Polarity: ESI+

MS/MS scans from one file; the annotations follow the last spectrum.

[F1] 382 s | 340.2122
57.0343 22 C3H5O+
76.0400 43 C2H6NO2+
93.0704 42 C7H9+
95.0860 12 C7H11+
97.1017 30 C7H13+
107.0858 22 C8H11+
125.0964 32 C8H13O+
135.0807 26 C9H11O+
147.1172 12 C11H15+
171.1015 11 C9H15O3+
173.1326 28 C13H17+
182.1176 20 C10H16NO2+
189.1120 44 C9H17O4+
191.1432 30 C13H19O+
216.1232 100 C10H18NO4+
247.1694 84 C16H23O2+
265.1798 25 C16H25O3+
340.2101 20 C18H30NO5+ precursor
[F2] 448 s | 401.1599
69.0343 3
81.0342 4
91.0547 3
119.0495 100 C8H7O+
120.0527 3
219.1935 4
[F3] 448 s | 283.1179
69.0343 5 C4H5O+
81.0342 4
83.0499 3
119.0495 100 C8H7O+
137.0599 5 C8H9O2+
221.7676 6
[F4] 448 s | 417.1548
52.9186 2
69.0342 12 C4H5O+
91.0549 2
105.0704 100 C8H9+
119.0496 9 C8H7O+
135.0445 10 C8H7O2+
147.0655 2
380.7566 2
[F5] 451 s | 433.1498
69.0343 54 C4H5O+
83.0499 13 C5H7O+
105.0704 9 C8H9+
108.9482 9
119.0495 100 C8H7O+
149.0236 37 C8H5O3+
255.0227 8
284.7143 9
357.8813 9
[F6] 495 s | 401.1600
69.0342 3
91.0549 5 C7H7+
111.0444 3
119.0495 100 C8H7O+
120.0528 3
223.0601 2
[F7] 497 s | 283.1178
69.0342 6 C4H5O+
119.0495 100 C8H7O+
218.7594 10
[F8] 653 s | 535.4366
57.0707 51 C4H9+
67.0550 54 C5H7+
69.0707 24 C5H9+
71.0862 41 C5H11+
81.0705 76 C6H9+
85.1018 45 C6H13+
93.0705 24 C7H9+
95.0861 84 C7H11+
97.1018 30 C7H13+
109.1016 46 C8H13+
113.0966 23 C7H13O+
121.1015 25 C9H13+
123.1171 34 C9H15+
125.0963 75 C8H13O+
135.1169 22 C10H15+
141.1275 77 C9H17O+
155.1068 100 C9H15O2+
223.2058 38 C15H27O+
[F9] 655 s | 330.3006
56.0503 19 C3H6N+
57.0708 4
58.0660 100 C3H8N+
71.0862 5 C5H11+
73.8905 3
74.0244 6 C2H4NO2+
74.0608 41 C3H8NO+
84.0452 3
85.1018 4
95.9940 4
99.9829 3
102.0556 84 C4H8NO2+
120.0659 15 C4H10NO3+
128.9860 3
159.1180 3
223.0646 14
223.0759 6
284.2949 14 C18H38NO+
[F10] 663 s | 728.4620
57.0707 36 C4H9+
71.0862 29 C5H11+
81.0705 24 C6H9+
83.0863 7 C6H11+
85.1018 14 C6H13+
95.0860 35 C7H11+
97.1017 8 C7H13+
109.1015 33 C8H13+
123.1169 6 C9H15+
183.1744 26 C12H23O+
201.1859 7 C12H25O2+
211.2059 8 C14H27O+
223.0836 6
223.0970 16 C12H15O4+
257.2110 100
285.2424 94 C17H33O3+
348.1817 8 C19H26NO5+
467.4095 23 C29H55O4+
[F11] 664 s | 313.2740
57.0343 33 C3H5O+
57.0707 100 C4H9+
67.0549 13 C5H7+
69.0706 14 C5H9+
71.0862 81 C5H11+
81.0705 31 C6H9+
83.0861 22 C6H11+
85.1018 50 C6H13+
89.0602 6
91.0548 52 C7H7+
95.0861 43 C7H11+
97.1017 8 C7H13+
109.1015 20 C8H13+
123.1171 8 C9H15+
149.0233 7
216.7820 11
223.0695 7
313.2737 34 C19H37O3+ precursor
[F12] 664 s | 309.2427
55.0551 24 C4H7+
57.0343 34 C3H5O+
57.0708 11 C4H9+
67.0550 58 C5H7+
69.0706 55 C5H9+
81.0706 100 C6H9+
83.0863 35 C6H11+
91.0549 12 C7H7+
93.0706 31 C7H9+
95.0861 87 C7H11+
97.1018 11 C7H13+
109.1016 50 C8H13+
121.1016 11 C9H13+
123.1172 11 C9H15+
133.1015 21 C10H13+
135.1171 11 C10H15+
221.0547 26
309.2422 36 C19H33O3+ precursor
[F13] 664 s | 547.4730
55.0551 16 C4H7+
57.0707 63 C4H9+
67.0551 59 C5H7+
69.0707 27 C5H9+
71.0863 49 C5H11+
81.0706 92 C6H9+
83.0862 17 C6H11+
85.1019 30 C6H13+
93.0704 17 C7H9+
95.0861 100 C7H11+
97.1018 18 C7H13+
109.1016 51 C8H13+
119.0860 11 C9H11+
121.1016 13 C9H13+
123.1172 22 C9H15+
133.1015 7 C10H13+
135.1171 13 C10H15+
217.1956 10 C16H25+
[F14] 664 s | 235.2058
67.0550 47 C5H7+
69.0706 20 C5H9+
79.0550 17 C6H7+
81.0707 77 C6H9+
91.0552 21 C7H7+
93.0707 15 C7H9+
95.0861 46 C7H11+
97.0655 27 C6H9O+
133.1015 22 C10H13+
135.1171 17 C10H15+
137.0964 18 C9H13O+
147.1172 19 C11H15+
179.1064 18
191.1796 13 C14H23+
193.9307 20
217.1954 28 C16H25+
221.2750 50
235.2058 100 C16H27O+ precursor
[F15] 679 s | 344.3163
56.0503 20 C3H6N+
57.0707 5 C4H9+
58.0659 100 C3H8N+
58.9253 4
58.9283 4
67.9406 4
71.0863 7 C5H11+
74.0242 5 C2H4NO2+
74.0608 38 C3H8NO+
102.0554 62 C4H8NO2+
112.9315 3
118.9180 4
120.0659 6 C4H10NO3+
223.0791 10
298.3102 15
[F16] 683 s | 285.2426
55.0550 5 C4H7+
57.0343 32 C3H5O+
57.0707 100 C4H9+
67.0551 14 C5H7+
69.0706 26 C5H9+
71.0863 75 C5H11+
81.0706 28 C6H9+
83.0864 15 C6H11+
85.1018 41 C6H13+
89.0604 5
95.0861 51 C7H11+
97.1018 7 C7H13+
103.0760 6 C5H11O2+
109.1017 26 C8H13+
123.1172 11 C9H15+
211.2059 5 C14H27O+
229.2162 11 C14H29O2+
285.2426 36 C17H33O3+ precursor
[F17] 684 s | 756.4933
57.0706 18 C4H9+
69.0706 9 C5H9+
71.0863 21 C5H11+
81.0705 11 C6H9+
85.1017 13 C6H13+
95.0860 14 C7H11+
97.1018 4
109.1015 13 C8H13+
111.1172 3
123.1172 6 C9H15+
137.1326 4
191.0018 3
211.2057 17 C14H27O+
229.2164 4 C14H29O2+
285.2424 100 C17H33O3+
441.2850 3
495.4404 10
562.1458 3
[F18] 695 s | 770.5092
57.0707 43 C4H9+
69.0707 15 C5H9+
71.0863 44 C5H11+
81.0707 22 C6H9+
83.0863 12 C6H11+
85.1019 31 C6H13+
95.0862 36 C7H11+
97.1019 13 C7H13+
109.1017 28 C8H13+
111.1176 10 C8H15+
123.1174 12 C9H15+
137.1330 9 C10H17+
211.2059 20 C14H27O+
225.2215 17 C15H29O+
243.2326 9 C15H31O2+
285.2426 100 C17H33O3+
299.2581 89 C18H35O3+
509.4576 26 C32H61O4+
[F19] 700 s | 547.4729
55.0551 11 C4H7+
57.0707 53 C4H9+
67.0550 55 C5H7+
69.0707 22 C5H9+
71.0863 48 C5H11+
81.0706 82 C6H9+
83.0863 26 C6H11+
85.1019 30 C6H13+
93.0705 21 C7H9+
95.0862 100 C7H11+
97.1018 19 C7H13+
107.0860 13 C8H11+
109.1017 61 C8H13+
121.1015 19 C9H13+
123.1171 23 C9H15+
133.1013 10 C10H13+
135.1171 17 C10H15+
147.1169 11 C11H15+
[F20] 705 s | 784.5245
57.0707 36 C4H9+
67.0550 10 C5H7+
69.0706 10 C5H9+
71.0863 39 C5H11+
81.0705 21 C6H9+
83.0862 17 C6H11+
85.1018 31 C6H13+
95.0861 38 C7H11+
97.1017 14 C7H13+
109.1016 25 C8H13+
111.1172 9 C8H15+
123.1172 15 C9H15+
191.0010 9 C6H7O5S+
211.2058 23 C14H27O+
239.2372 10 C16H31O+
285.2424 100 C17H33O3+
313.2738 87 C19H37O3+
523.4720 26 C33H63O4+
[F21] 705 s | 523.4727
55.0550 9 C4H7+
57.0707 100 C4H9+
67.0550 23 C5H7+
69.0706 27 C5H9+
71.0863 89 C5H11+
81.0706 48 C6H9+
83.0862 25 C6H11+
85.1018 58 C6H13+
95.0861 76 C7H11+
97.1017 14 C7H13+
109.1017 30 C8H13+
111.1172 8 C8H15+
123.1170 14 C9H15+
137.1326 4 C10H17+
223.0695 2
223.0809 6
223.0911 2
[F22] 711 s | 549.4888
55.0550 24 C4H7+
57.0707 80 C4H9+
67.0550 55 C5H7+
69.0706 62 C5H9+
71.0863 75 C5H11+
81.0706 90 C6H9+
83.0862 61 C6H11+
85.1018 37 C6H13+
93.0704 18 C7H9+
95.0861 100 C7H11+
97.1017 37 C7H13+
107.0859 12 C8H11+
109.1016 47 C8H13+
121.1015 29 C9H13+
123.1170 23 C9H15+
135.1172 30 C10H15+
137.1325 11 C10H17+
303.1008 11
[F23] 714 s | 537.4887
55.0551 10 C4H7+
57.0707 100 C4H9+
67.0550 31 C5H7+
69.0707 32 C5H9+
71.0863 93 C5H11+
73.0291 13 C3H5O2+
81.0706 62 C6H9+
83.0863 33 C6H11+
85.1019 54 C6H13+
95.0861 86 C7H11+
97.1019 25 C7H13+
109.0290 11 C6H5O2+
109.1017 47 C8H13+
111.0445 11 C6H7O2+
111.1173 7 C8H15+
123.1171 19 C9H15+
127.0393 9 C6H7O3+
132.9957 11
[F24] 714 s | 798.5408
57.0707 57 C4H9+
67.0548 11 C5H7+
69.0706 10 C5H9+
71.0863 61 C5H11+
81.0704 33 C6H9+
83.0861 34 C6H11+
85.1020 56 C6H13+
95.0862 54 C7H11+
109.1015 34 C8H13+
123.1171 14 C9H15+
191.0011 13 C6H7O5S+
239.2371 9 C16H31O+
285.2423 57
299.2585 100 C18H35O3+
313.2733 85
327.2893 41 C20H39O3+
537.4873 27
720.8558 17

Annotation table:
F1 (340.2122): The ion is C18H30NO5+.
F2 (401.1599): Ion C22H25O7+, likely [M+H]+ of C22H24O7; structure open. Likely class: Benzene and substituted derivatives.
F3 (283.1179): C14H19O6+ fits the precursor and fragments; [M+H]+ of C14H18O6. Structure not assigned.
F4 (417.1548): Ion C22H25O8+, likely [M+H]+ of C22H24O8; structure open.
F5 (433.1498): Best ion formula, uncertain: C22H25O9+.
Candidates for C22H24O9 [M+H]+, with the chance of each: Cc1cccc(C(=O)CC(=O)c2ccc(OC3OC(CO)C(O)C(O)C3O)cc2O)c1: 0.17; Cc1ccc(C(=O)CC(=O)c2ccc(OC3OC(CO)C(O)C(O)C3O)cc2O)cc1: 0.04; something else: 0.79
F6 (401.1600): Ion C22H25O7+, likely [M+H]+ of C22H24O7; structure open. Likely class: Benzene and substituted derivatives.
Candidates for C22H24O7 [M+H]+, with the chance of each: Cc1ccc(C(=O)OCC2OC(O)C(C)(O)C2OC(=O)c2ccc(C)cc2)cc1: 0.48; COC(=O)CC(OC(=O)c1ccccc1C)C(O)COC(=O)c1ccccc1C: 0.05; something else: 0.47
F7 (283.1178): C14H19O6+ fits the precursor and fragments; [M+H]+ of C14H18O6. Structure not assigned.
F8 (535.4366): Level 4: C33H59O5+.
F9 (330.3006): Ion C19H40NO3+, likely [M+H]+ of C19H39NO3; structure open. Likely class: Carboxylic acids and derivatives.
F10 (728.4620): SQDG 12:0_14:0, C35H66O12S, [M+NH4]+; sulfoquinovosyldiacylglycerol by its class-specific fragments.
F11 (313.2740): The ion is C19H37O3+. Confidence 1.00.
F12 (309.2427): The ion is C19H33O3+. May be an in-source fragment. Confidence 1.00.
F13 (547.4730): Ion C35H63O4+, likely [M+H-H2O]+ of C35H64O5; structure open. Likely class: Glycerolipids.
F14 (235.2058): The ion is C16H27O+.
F15 (344.3163): Ion C20H42NO3+, likely [M+H]+ of C20H41NO3; structure open. Likely class: Carboxylic acids and derivatives.
F16 (285.2426): The ion is C17H33O3+. Likely class: Glycerolipids. May be an in-source fragment. Confidence 1.00.
F17 (756.4933): sulfoquinovosyldiacylglycerol; SQDG 14:0_14:0; C37H70O12S; [M+NH4]+. The spectrum gives chain length, not branching or attachment site.
F18 (770.5092): Fragments are those of a sulfoquinovosyldiacylglycerol. Mass fits SQDG 14:0_15:0, C38H72O12S, as [M+NH4]+.
F19 (547.4729): Ion C35H63O4+, likely [M+H-H2O]+ of C35H64O5; structure open. Likely class: Glycerolipids. Confidence 0.92.
F20 (784.5245): Head-group and chain ions give sulfoquinovosyldiacylglycerol: SQDG 14:0_16:0, C39H74O12S, [M+NH4]+.
F21 (523.4727): Ion C33H63O4+, likely [M+H-H2O]+ of C33H64O5; structure open.
F22 (549.4888): Ion C35H65O4+, likely [M+H-H2O]+ of C35H66O5; structure open. Likely class: Glycerolipids.
F23 (537.4887): Best ion formula, uncertain: C34H65O4+.
F24 (798.5408): SQDG 31:0, C40H76O12S, [M+NH4]+; sulfoquinovosyldiacylglycerol by its class-specific fragments.
